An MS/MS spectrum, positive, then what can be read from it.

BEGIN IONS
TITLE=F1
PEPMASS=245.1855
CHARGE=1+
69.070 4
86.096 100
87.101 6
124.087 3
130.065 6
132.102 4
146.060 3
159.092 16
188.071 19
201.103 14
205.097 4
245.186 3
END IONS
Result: Likely formula C12H24N2O3 ([M+H]+, ion C12H25N2O3+). RT = 2.6 min.
Assigned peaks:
  69.070: C5H9+
  86.096: C5H12N+
  130.065: C9H8N+
  245.186: precursor

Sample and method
Organism or sample type: Mus musculus
Mass spectrometer: Q-Exactive
Preparation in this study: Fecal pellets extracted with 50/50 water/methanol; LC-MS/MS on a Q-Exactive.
Time: collection 13
Dose: 6 weeks
Latitude and longitude as deposited: 32.84 N, 117.26 W
Medium: high-fat diet
Extract: 50/50 water/methanol
Material: feces
Genotype: LDLR knockout
Treatment: room air control
Setting: On counter
Cage: 7
Data set: Mouse Fecal Metabolites
Keywords: Mouse, Fecal, Feces
